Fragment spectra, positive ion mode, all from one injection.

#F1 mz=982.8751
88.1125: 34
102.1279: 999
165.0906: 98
Composition C61H117NNaO6+; not identified further. This ion alone may not settle the call. RT = 18.1 min Energy setting: 25.

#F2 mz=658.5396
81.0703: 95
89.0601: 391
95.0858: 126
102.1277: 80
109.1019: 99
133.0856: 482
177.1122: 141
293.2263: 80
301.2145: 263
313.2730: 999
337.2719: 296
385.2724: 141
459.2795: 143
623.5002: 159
Tentative composition C41H72NO5+. RT = 19.8 min Energy setting: 25.

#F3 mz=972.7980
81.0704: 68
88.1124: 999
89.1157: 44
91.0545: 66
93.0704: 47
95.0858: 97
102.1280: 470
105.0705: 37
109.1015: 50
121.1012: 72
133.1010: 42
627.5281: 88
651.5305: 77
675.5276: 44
Composition C61H107NNaO6+; not identified further. This ion alone may not settle the call. RT = 19.7 min Energy setting: 25.

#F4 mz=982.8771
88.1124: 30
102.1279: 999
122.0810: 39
Not annotated. RT = 18.6 min Energy setting: 25.

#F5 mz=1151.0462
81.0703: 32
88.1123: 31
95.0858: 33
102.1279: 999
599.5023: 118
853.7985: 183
No annotation. RT = 18.4 min Energy setting: 25.

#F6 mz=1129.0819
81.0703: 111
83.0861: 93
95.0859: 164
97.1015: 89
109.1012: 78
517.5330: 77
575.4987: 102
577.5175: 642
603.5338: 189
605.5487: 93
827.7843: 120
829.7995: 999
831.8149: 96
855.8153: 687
Fragment formulas: 855.8153 C57H107O4+, 831.8149 C55H107O4+, 829.7995 C55H105O4+, 827.7843 C55H103O4+, 95.0859 C7H11+, 81.0703 C6H9+. Likely formula C73H138O6 ([M+NH4]+, ion C73H142NO6+). Likely class: Glycerolipids. RT = 18.6 min Energy setting: 25.

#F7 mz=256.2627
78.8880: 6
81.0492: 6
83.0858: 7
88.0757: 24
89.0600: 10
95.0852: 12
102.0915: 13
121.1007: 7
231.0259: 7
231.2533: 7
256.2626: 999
Likely formula C16H33NO ([M+H]+, ion C16H34NO+). RT = 18.9 min Energy setting: 25.
Structure candidates for C16H33NO [M+H]+, most likely first: 0.29 Palmitamide, CCCCCCCCCCCCCCCC(N)=O; 0.71 other

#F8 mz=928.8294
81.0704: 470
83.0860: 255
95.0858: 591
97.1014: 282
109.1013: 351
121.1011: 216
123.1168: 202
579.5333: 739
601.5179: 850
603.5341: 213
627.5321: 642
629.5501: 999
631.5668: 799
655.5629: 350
Composition C59H110NO6+; not identified further. RT = 19.8 min Energy setting: 25.

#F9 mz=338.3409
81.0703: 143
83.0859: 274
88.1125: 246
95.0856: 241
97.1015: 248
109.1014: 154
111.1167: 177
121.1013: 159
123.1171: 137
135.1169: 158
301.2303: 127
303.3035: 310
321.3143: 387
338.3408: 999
Likely formula C22H43NO ([M+H]+, ion C22H44NO+). Likely class: Fatty Acyls. RT = 18.7 min Energy setting: 25.

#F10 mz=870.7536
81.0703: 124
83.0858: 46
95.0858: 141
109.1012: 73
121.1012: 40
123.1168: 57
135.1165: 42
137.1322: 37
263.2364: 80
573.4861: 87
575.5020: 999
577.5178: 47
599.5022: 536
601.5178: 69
Peaks explained: 599.5022 C39H67O4+, 575.5020 C37H67O4+, 95.0858 C7H11+. Tentative composition C55H100NO6+. RT = 18.1 min Energy setting: 25.

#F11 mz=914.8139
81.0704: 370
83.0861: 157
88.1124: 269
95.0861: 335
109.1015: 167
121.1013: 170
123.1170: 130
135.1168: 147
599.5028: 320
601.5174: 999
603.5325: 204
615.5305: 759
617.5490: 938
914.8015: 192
Assigned ions: 617.5490 C40H73O4+, 601.5174 C39H69O4+. Composition C58H108NO6+; not identified further. Likely class: Glycerolipids. RT = 18.6 min Energy setting: 25.

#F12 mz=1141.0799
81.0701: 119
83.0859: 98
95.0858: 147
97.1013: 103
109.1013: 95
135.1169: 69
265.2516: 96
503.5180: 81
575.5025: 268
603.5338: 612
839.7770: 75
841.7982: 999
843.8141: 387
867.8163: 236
Peaks explained: 867.8163 C58H107O4+, 843.8141 C56H107O4+, 841.7982 C56H105O4+, 95.0858 C7H11+. Likely formula C74H138O6 ([M+NH4]+, ion C74H142NO6+). RT = 18.5 min Energy setting: 25.

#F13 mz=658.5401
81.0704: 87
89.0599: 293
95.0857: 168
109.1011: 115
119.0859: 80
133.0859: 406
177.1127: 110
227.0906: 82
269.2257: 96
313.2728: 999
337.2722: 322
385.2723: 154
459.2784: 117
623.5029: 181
Tentative composition C41H72NO5+. RT = 18.6 min Energy setting: 25.

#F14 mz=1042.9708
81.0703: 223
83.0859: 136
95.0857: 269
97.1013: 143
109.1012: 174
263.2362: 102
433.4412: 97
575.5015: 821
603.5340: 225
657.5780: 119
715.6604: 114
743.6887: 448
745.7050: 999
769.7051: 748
Tentative composition C67H128NO6+. RT = 18.0 min Energy setting: 25.

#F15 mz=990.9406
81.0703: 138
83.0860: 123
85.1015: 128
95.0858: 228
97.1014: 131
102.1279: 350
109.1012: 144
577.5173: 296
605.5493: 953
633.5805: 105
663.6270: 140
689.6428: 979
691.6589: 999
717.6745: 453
Fragments: 717.6745 C47H89O4+, 691.6589 C45H87O4+, 689.6428 C45H85O4+, 605.5493 C39H73O4+. Composition C63H124NO6+; not identified further. RT = 18.0 min Energy setting: 25.

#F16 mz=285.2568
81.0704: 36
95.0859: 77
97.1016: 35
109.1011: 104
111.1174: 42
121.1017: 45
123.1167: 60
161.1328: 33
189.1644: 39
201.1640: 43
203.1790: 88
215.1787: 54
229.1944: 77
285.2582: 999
Composition C21H33+; not identified further. RT = 18.0 min Energy setting: 25.

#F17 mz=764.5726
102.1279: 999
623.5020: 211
Unassigned. RT = 19.5 min Energy setting: 25.

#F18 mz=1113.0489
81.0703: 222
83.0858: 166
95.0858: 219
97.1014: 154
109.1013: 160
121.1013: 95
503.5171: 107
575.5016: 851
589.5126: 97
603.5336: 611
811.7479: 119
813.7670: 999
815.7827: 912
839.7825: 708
Likely formula C72H134O6 ([M+NH4]+, ion C72H138NO6+). RT = 18.4 min Energy setting: 25.

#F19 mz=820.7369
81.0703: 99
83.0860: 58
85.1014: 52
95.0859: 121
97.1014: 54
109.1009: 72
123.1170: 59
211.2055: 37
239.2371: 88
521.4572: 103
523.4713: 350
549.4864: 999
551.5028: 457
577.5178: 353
Tentative composition C51H98NO6+. RT = 19.3 min Energy setting: 25.

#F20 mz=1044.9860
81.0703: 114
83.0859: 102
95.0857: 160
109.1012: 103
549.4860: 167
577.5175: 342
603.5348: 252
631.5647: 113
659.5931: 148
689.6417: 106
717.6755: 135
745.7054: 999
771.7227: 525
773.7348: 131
Fragments: 771.7227 C51H95O4+, 745.7054 C49H93O4+, 717.6755 C47H89O4+, 603.5348 C39H71O4+, 577.5175 C37H69O4+, 95.0857 C7H11+. Composition C67H130NO6+; not identified further. RT = 18.1 min Energy setting: 25.

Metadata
Species: Mus musculus
Acquired on: Thermo Q Exactive Plus Orbitrap
Study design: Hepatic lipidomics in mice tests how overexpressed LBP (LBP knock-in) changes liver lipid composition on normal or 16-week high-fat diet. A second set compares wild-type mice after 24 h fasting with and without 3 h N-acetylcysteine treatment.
Run details: treatment: 24 h fasting, no NAC; genotype: wild type; method: positive mode, reversed phase C18; material: liver; chromatography: Reversed phase; ACQUITY UPLC CSH C18 (100 x 2.1mm,1.7um)
Project: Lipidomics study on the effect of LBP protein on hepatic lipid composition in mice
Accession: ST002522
